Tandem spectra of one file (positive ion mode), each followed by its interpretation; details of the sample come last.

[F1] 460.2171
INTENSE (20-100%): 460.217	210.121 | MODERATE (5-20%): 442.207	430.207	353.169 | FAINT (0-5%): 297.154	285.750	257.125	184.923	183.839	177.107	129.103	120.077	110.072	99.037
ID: Ion C20H31N5NaO6+, likely [M+Na]+ of C20H31N5O6; structure open. Confidence 0.90. Observed at 119 s.
Fragment ions: 110.072: C5H8N3+ | 120.077: C3H10N3O2+ | 129.103: C6H13N2O+ | 210.121: C8H17N3NaO2+ | 257.125: C10H17N4O4+ | 297.154: C11H22N4NaO4+ | 353.169: C15H26N2NaO6+ | 430.207: C19H29N5NaO5+ (CH2O lost) | 442.207: C20H29N5NaO5+ (H2O lost) | 460.217: precursor

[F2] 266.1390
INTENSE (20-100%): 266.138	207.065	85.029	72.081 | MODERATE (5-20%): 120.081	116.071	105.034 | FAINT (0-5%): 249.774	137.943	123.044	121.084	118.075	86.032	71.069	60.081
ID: The ion is C14H20NO4+. Confidence 1.00. Observed at 119 s.
Fragment ions: 72.081: C4H10N+ | 85.029: C4H5O2+ | 105.034: C7H5O+ | 116.071: C5H10NO2+ | 120.081: C8H10N+ | 207.065: C11H11O4+ (C3H9N lost) | 266.138: precursor

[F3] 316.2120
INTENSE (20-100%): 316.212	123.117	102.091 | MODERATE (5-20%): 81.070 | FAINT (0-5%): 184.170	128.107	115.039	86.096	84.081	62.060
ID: Ion C16H30NO5+, likely [M+H]+ of C16H29NO5; structure open. Class: Fatty Acyls. Confidence 0.91. Observed at 121 s.
Candidates for C16H29NO5 [M+H]+, with the chance of each: COC(=O)CCC(=O)OCCN1C(C)(C)CC(O)CC1(C)C: 0.11 | CC1(C)CC(OC(=O)CCCC(=O)O)CC(C)(C)N1CCO (in silico): 0.03 | COC(=O)CCC(=O)OC1CC(C)(C)N(CCO)C(C)(C)C1 (in silico): 0.03 | other: 0.83
Fragment ions: 62.060: C2H8NO+ | 81.070: C6H9+ | 102.091: C5H12NO+ | 123.117: C9H15+ | 316.212: precursor

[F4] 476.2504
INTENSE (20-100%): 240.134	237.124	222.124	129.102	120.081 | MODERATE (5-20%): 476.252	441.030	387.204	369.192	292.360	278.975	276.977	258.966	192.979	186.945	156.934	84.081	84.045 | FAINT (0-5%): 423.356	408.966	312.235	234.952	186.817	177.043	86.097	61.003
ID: The ion is C23H34N5O6+. Class: Polypeptides. Confidence 0.98. Observed at 121 s.
Fragment ions: 84.045: C4H6NO+ | 84.081: C5H10N+ | 86.097: C5H12N+ | 120.081: C8H10N+ | 129.102: C6H13N2O+ | 222.124: C11H16N3O2+ | 237.124: C12H17N2O3+ | 240.134: C11H18N3O3+ | 369.192: C20H25N4O3+ | 476.252: precursor

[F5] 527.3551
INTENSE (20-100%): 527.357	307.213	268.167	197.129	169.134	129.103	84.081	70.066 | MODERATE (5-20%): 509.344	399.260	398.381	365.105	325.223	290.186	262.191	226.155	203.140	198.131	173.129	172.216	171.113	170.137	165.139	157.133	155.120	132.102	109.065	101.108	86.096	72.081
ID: Ion C25H47N6O6+, likely [M+H]+ of C25H46N6O6; structure open. Class: Polypeptides. Confidence 0.99. Observed at 123 s.
Fragment ions: 70.066: C4H8N+ | 72.081: C4H10N+ | 84.081: C5H10N+ | 86.096: C5H12N+ | 101.108: C5H13N2+ | 109.065: C7H9O+ | 129.103: C6H13N2O+ | 132.102: C6H14NO2+ | 157.133: C8H17N2O+ | 165.139: C10H17N2+ | 169.134: C9H17N2O+ | 171.113: C8H15N2O2+ | 173.129: C8H17N2O2+ | 197.129: C10H17N2O2+ | 203.140: C9H19N2O3+ | 226.155: C11H20N3O2+ | 262.191: C15H24N3O+ | 268.167: C13H22N3O3+ | 290.186: C14H22N6O+• | 325.223: C16H29N4O3+ | 399.260: C19H35N4O5+ | 509.344: C25H45N6O5+ (H2O lost) | 527.357: precursor

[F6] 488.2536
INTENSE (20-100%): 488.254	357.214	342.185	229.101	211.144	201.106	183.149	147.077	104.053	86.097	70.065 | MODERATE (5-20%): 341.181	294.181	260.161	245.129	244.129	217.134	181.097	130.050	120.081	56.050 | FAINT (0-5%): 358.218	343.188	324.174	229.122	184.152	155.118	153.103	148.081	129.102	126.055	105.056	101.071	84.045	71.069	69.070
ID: Ion C21H38N5O6S+, likely [M+H]+ of C21H37N5O6S; structure open. Class: Polypeptides. Confidence 0.99. Observed at 124 s.
Candidates for C21H37N5O6S [M+H]+, with the chance of each: CCC(C)C(NC(=O)C1CCCN1C(=O)C(N)CCSC)C(=O)NC(CCC(N)=O)C(=O)O (in silico): 0.09 | CSCCC(N)C(=O)N1CCCC1C(=O)NC(CC(C)C)C(=O)NC(CCC(N)=O)C(=O)O (in silico): 0.03 | other: 0.88
Fragment ions: 56.050: C3H6N+ | 70.065: C4H8N+ | 86.097: C5H12N+ | 104.053: C4H10NS+ | 120.081: C8H10N+ | 130.050: C5H8NO3+ | 147.077: C5H11N2O3+ | 181.097: C9H13N2O2+ | 183.149: C10H19N2O+ | 201.106: C9H17N2OS+ | 211.144: C11H19N2O2+ | 217.134: C13H17N2O+ | 244.129: C10H18N3O4+ | 245.129: C14H17N2O2+ | 260.161: C11H22N3O4+ | 294.181: C15H24N3O3+ | 341.181: C15H25N4O5+ | 342.185: C16H28N3O3S+ | 357.214: C16H29N4O5+ | 488.254: precursor

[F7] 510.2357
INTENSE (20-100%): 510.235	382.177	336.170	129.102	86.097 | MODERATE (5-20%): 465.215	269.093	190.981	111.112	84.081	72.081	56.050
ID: Ion C21H37N5NaO6S+, likely [M+Na]+ of C21H37N5O6S; structure open. Class: Polypeptides. Another ion of the same compound would help confirm this. Confidence 0.93. Observed at 124 s.
Fragment ions: 56.050: C3H6N+ | 72.081: C4H10N+ | 84.081: C5H10N+ | 86.097: C5H12N+ | 129.102: C6H13N2O+ | 190.981: C4N4NaO4+ | 465.215: C20H34N4NaO5S+ (CH3NO lost) | 510.235: precursor

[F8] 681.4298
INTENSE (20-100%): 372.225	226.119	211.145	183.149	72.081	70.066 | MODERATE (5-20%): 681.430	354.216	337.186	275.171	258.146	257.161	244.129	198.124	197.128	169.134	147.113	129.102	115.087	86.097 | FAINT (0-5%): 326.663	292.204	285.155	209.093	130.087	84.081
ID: Ion C32H57N8O8+, likely [M+H]+ of C32H56N8O8; structure open. Confidence 0.98. Observed at 126 s.
Candidates for C32H56N8O8 [M+H]+, with the chance of each: CC(C)CC(N)C(=O)N1CCCC1C(=O)NC(C(=O)N1CCCC1C(=O)NC(CCC(N)=O)C(=O)NC(CCCCN)C(=O)O)C(C)C: 0.08 | CCC(C)C(NC(=O)C1CCCN1C(=O)C(N)C(C)C)C(=O)N1CCCC1C(=O)NC(CCC(N)=O)C(=O)NC(CCCCN)C(=O)O (in silico): 0.03 | other: 0.89
Fragment ions: 70.066: C4H8N+ | 72.081: C4H10N+ | 86.097: C5H12N+ | 115.087: C5H11N2O+ | 129.102: C6H13N2O+ | 147.113: C6H15N2O2+ | 169.134: C9H17N2O+ | 183.149: C10H19N2O+ | 197.128: C10H17N2O2+ | 198.124: C9H16N3O2+ | 209.093: C10H13N2O3+ | 211.145: C11H19N2O2+ | 226.119: C10H16N3O3+ | 244.129: C10H18N3O4+ | 257.161: C11H21N4O3+ | 337.186: C15H29O8+ | 372.225: C16H30N5O5+ | 681.430: precursor

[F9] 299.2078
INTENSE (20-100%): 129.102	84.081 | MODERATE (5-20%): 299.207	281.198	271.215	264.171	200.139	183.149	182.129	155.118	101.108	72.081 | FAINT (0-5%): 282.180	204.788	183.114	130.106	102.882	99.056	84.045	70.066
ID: The ion is C14H27N4O3+. Confidence 0.98. Observed at 126 s.
Candidates for C14H28N4O4 [M+H-H2O]+, with the chance of each: Lys-Ala-Val, CC(NC(=O)C(N)CCCCN)C(=O)NC(C(=O)O)C(C)C: 0.10 | other: 0.90
Fragment ions: 72.081: C4H10N+ | 84.081: C5H10N+ | 101.108: C5H13N2+ | 129.102: C6H13N2O+ | 155.118: C8H15N2O+ | 182.129: C9H16N3O+ | 183.149: C10H19N2O+ | 200.139: C9H18N3O2+ (C5H9NO lost) | 264.171: C14H22N3O2+ (H2O + NH3 lost) | 281.198: C14H25N4O2+ (H2O lost) | 299.207: precursor

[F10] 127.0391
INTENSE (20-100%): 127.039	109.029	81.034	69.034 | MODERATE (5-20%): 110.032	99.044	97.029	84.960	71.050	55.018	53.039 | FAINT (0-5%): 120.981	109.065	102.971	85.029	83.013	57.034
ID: The ion is C6H7O3+. Confidence 1.00. Observed at 127 s.
Fragment ions: 53.039: C4H5+ (C2H2O3 lost) | 55.018: C3H3O+ (C3H4O2 lost) | 69.034: C4H5O+ (C2H2O2 lost) | 71.050: C4H7O+ (C2O2 lost) | 81.034: C5H5O+ (CH2O2 lost) | 85.029: C4H5O2+ (C2H2O lost) | 97.029: C5H5O2+ (CH2O lost) | 99.044: C5H7O2+ (CO lost) | 109.029: C6H5O2+ (H2O lost) | 127.039: precursor

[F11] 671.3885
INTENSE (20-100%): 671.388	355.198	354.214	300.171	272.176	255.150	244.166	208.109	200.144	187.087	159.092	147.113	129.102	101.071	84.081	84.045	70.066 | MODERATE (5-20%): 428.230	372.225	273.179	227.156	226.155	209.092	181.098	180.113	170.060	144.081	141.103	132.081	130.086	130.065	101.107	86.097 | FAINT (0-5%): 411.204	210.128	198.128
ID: Ion C33H51N8O7+, likely [M+H]+ of C33H50N8O7; structure open. Class: Polypeptides. Confidence 0.98. Observed at 137 s.
Fragment ions: 70.066: C4H8N+ | 84.045: C4H6NO+ | 84.081: C5H10N+ | 86.097: C5H12N+ | 101.071: C4H9N2O+ | 101.107: C5H13N2+ | 129.102: C6H13N2O+ | 130.065: C9H8N+ | 130.086: C6H12NO2+ | 132.081: C9H10N+ | 141.103: C7H13N2O+ | 144.081: C10H10N+ | 147.113: C6H15N2O2+ | 159.092: C10H11N2+ | 170.060: C11H8NO+ | 180.113: C9H14N3O+ | 181.098: C9H13N2O2+ | 187.087: C11H11N2O+ | 198.128: C14H16N+ | 200.144: C14H18N+ | 208.109: C10H14N3O2+ | 209.092: C10H13N2O3+ | 210.128: C15H16N+ | 226.155: C11H20N3O2+ | 244.166: C11H22N3O3+ | 255.150: C16H19N2O+ | 272.176: C16H22N3O+ | 300.171: C17H22N3O2+ | 354.214: C16H28N5O4+ | 355.198: C16H27N4O5+ | 372.225: C16H30N5O5+ | 428.230: C22H30N5O4+ | 671.388: precursor

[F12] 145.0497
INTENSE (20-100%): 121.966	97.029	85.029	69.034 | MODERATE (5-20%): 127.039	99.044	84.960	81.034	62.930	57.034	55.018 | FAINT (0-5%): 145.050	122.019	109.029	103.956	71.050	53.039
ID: The ion is C6H9O4+. Confidence 1.00. Observed at 137 s.
Fragment ions: 55.018: C3H3O+ (C3H6O3 lost) | 57.034: C3H5O+ (C3H4O3 lost) | 69.034: C4H5O+ (C2H4O3 lost) | 81.034: C5H5O+ (CH2O2 + H2O lost) | 85.029: C4H5O2+ (C2H4O2 lost) | 97.029: C5H5O2+ (CH4O2 lost) | 99.044: C5H7O2+ (CH2O2 lost) | 127.039: C6H7O3+ (H2O lost) | 145.050: precursor

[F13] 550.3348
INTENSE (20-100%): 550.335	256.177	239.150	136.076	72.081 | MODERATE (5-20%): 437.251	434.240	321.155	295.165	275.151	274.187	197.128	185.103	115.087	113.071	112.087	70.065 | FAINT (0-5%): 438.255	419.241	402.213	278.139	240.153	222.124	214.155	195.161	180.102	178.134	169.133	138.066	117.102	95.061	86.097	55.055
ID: Ion C26H44N7O6+, likely [M+H]+ of C26H43N7O6; structure open. Class: Polypeptides. Confidence 0.99. Observed at 144 s.
Candidates for C26H43N7O6 [M+H]+, with the chance of each: CC(C)CC(NC(=O)C(Cc1ccc(O)cc1)NC(=O)C(CCCN=C(N)N)NC(=O)C(N)C(C)C)C(=O)O: 0.12 | CCC(C)C(NC(=O)C(Cc1ccc(O)cc1)NC(=O)C(CCCNC(=N)N)NC(=O)C(N)C(C)C)C(=O)O (in silico): 0.03 | other: 0.85
Fragment ions: 70.065: C4H8N+ | 72.081: C4H10N+ | 112.087: C5H10N3+ | 113.071: C5H9N2O+ | 115.087: C5H11N2O+ | 117.102: C5H13N2O+ | 136.076: C8H10NO+ | 138.066: C6H8N3O+ | 169.133: C9H17N2O+ | 185.103: C7H13N4O2+ | 197.128: C10H17N2O2+ | 239.150: C11H19N4O2+ | 256.177: C11H22N5O2+ | 274.187: C11H24N5O3+ | 275.151: C14H19N4O2+ | 295.165: C15H23N2O4+ | 321.155: C15H21N4O4+ | 402.213: C20H28N5O4+ | 434.240: C21H32N5O5+ | 437.251: C20H33N6O5+ | 550.335: precursor

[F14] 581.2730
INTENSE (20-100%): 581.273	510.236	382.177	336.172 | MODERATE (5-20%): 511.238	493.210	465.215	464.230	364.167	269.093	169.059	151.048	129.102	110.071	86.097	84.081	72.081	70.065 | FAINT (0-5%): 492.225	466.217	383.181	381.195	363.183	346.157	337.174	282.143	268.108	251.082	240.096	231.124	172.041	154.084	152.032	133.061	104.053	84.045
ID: Ion C24H42N6NaO7S+, likely [M+Na]+ of C24H42N6O7S; structure open. Class: Polypeptides. Another ion of the same compound would help confirm this. Confidence 0.93. Observed at 150 s.
Fragment ions: 70.065: C4H8N+ | 72.081: C4H10N+ | 84.081: C5H10N+ | 86.097: C5H12N+ | 110.071: C5H8N3+ | 129.102: C6H13N2O+ | 133.061: C4H9N2O3+ | 151.048: C5H8N2NaO2+ | 152.032: C5H7NNaO3+ | 169.059: C5H10N2NaO3+ | 172.041: C5H11NNaO2S+ | 240.096: C8H15N3NaO4+ | 346.157: C16H25N3NaO2S+ | 464.230: C20H35N5NaO4S+ | 465.215: C20H34N4NaO5S+ | 492.225: C21H35N5NaO5S+ (C3H7NO2 lost) | 493.210: C21H34N4NaO6S+ (C3H8N2O lost) | 510.236: C21H37N5NaO6S+ (C3H5NO lost) | 581.273: precursor

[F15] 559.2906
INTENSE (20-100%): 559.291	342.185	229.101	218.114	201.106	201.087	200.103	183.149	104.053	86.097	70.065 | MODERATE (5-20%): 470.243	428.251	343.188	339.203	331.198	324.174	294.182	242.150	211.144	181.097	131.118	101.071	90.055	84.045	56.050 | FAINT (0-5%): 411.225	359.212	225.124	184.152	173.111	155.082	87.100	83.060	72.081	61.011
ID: Ion C24H43N6O7S+, likely [M+H]+ of C24H42N6O7S; structure open. Class: Polypeptides. Confidence 0.98. Observed at 150 s.
Candidates for C24H42N6O7S [M+H]+, with the chance of each: CCC(C)C(NC(=O)C1CCCN1C(=O)C(N)CCSC)C(=O)NC(CCC(N)=O)C(=O)NC(C)C(=O)O: 0.29 | CSCCC(N)C(=O)N1CCCC1C(=O)NC(CC(C)C)C(=O)NC(CCC(N)=O)C(=O)NC(C)C(=O)O (in silico): 0.05 | other: 0.66
Fragment ions: 56.050: C3H6N+ | 70.065: C4H8N+ | 72.081: C4H10N+ | 84.045: C4H6NO+ | 86.097: C5H12N+ | 90.055: C3H8NO2+ | 101.071: C4H9N2O+ | 104.053: C4H10NS+ | 131.118: C6H15N2O+ | 181.097: C9H13N2O2+ | 183.149: C10H19N2O+ | 200.103: C8H14N3O3+ | 201.087: C8H13N2O4+ | 201.106: C9H17N2OS+ | 211.144: C11H19N2O2+ | 218.114: C8H16N3O4+ | 242.150: C11H20N3O3+ | 294.182: C15H24N3O3+ | 324.174: C16H26N3O2S+ | 331.198: C14H27N4O5+ | 339.203: C16H27N4O4+ | 342.185: C16H28N3O3S+ | 428.251: C19H34N5O6+ | 470.243: C21H36N5O5S+ (C3H7NO2 lost) | 559.291: precursor

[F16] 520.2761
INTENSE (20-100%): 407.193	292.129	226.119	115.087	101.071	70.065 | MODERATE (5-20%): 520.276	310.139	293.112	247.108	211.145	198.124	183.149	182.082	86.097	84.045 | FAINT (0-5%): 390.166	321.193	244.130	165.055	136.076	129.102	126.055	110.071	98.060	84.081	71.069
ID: Ion C25H38N5O7+, likely [M+H]+ of C25H37N5O7; structure open. Confidence 1.00. Observed at 151 s.
Fragment ions: 70.065: C4H8N+ | 84.045: C4H6NO+ | 86.097: C5H12N+ | 101.071: C4H9N2O+ | 115.087: C5H11N2O+ | 136.076: C8H10NO+ | 182.082: C9H12NO3+ | 183.149: C10H19N2O+ | 198.124: C9H16N3O2+ | 211.145: C11H19N2O2+ | 226.119: C10H16N3O3+ | 247.108: C13H15N2O3+ | 292.129: C14H18N3O4+ | 293.112: C12H15N5O4+• | 310.139: C14H20N3O5+ | 407.193: C19H27N4O6+ | 520.276: precursor

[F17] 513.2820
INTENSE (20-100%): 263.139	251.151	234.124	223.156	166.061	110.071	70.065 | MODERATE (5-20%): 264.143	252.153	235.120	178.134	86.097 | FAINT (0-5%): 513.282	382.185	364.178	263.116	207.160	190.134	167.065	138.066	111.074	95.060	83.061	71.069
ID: Ion C26H37N6O5+, likely [M+H]+ of C26H36N6O5; structure open. Class: Polypeptides. Confidence 0.98. Observed at 151 s.
Candidates for C26H36N6O5 [M+H]+, with the chance of each: Angiotensin I/II (5-8), CCC(C)C(N)C(=O)NC(Cc1cnc[nH]1)C(=O)N1CCCC1C(=O)NC(Cc1ccccc1)C(=O)O: 0.34 | CC(C)CC(N)C(=O)NC(Cc1cnc[nH]1)C(=O)N1CCCC1C(=O)NC(Cc1ccccc1)C(=O)O (in silico): 0.11 | other: 0.55
Fragment ions: 70.065: C4H8N+ | 86.097: C5H12N+ | 110.071: C5H8N3+ | 138.066: C6H8N3O+ | 166.061: C7H8N3O2+ | 178.134: C10H16N3+ | 190.134: C11H16N3+ | 223.156: C11H19N4O+ | 234.124: C12H16N3O2+ | 235.120: C11H15N4O2+ | 251.151: C12H19N4O2+ | 263.139: C14H19N2O3+ | 513.282: precursor

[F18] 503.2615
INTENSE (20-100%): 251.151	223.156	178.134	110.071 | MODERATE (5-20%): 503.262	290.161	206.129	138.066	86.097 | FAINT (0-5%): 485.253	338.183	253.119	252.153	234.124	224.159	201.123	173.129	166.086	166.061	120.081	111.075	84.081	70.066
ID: Ion C24H35N6O6+, likely [M+H]+ of C24H34N6O6; structure open. Class: Polypeptides. Confidence 1.00. Observed at 154 s.
Candidates for C24H34N6O6 [M+H]+, with the chance of each: CCC(C)C(NC(=O)C(N)Cc1cnc[nH]1)C(=O)NC(CO)C(=O)NC(Cc1ccccc1)C(=O)O (in silico): 0.12 | CC(C)CC(NC(=O)C(N)Cc1cnc[nH]1)C(=O)NC(CO)C(=O)NC(Cc1ccccc1)C(=O)O (in silico): 0.03 | other: 0.85
Fragment ions: 70.066: C4H8N+ | 86.097: C5H12N+ | 110.071: C5H8N3+ | 138.066: C6H8N3O+ | 178.134: C10H16N3+ | 206.129: C11H16N3O+ | 223.156: C11H19N4O+ | 251.151: C12H19N4O2+ | 290.161: C14H20N5O2+ | 503.262: precursor

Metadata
Mass spectrometer: Q Exactive
Run type: medium control
Data set: Cheese culture extracts 20190516
Accession: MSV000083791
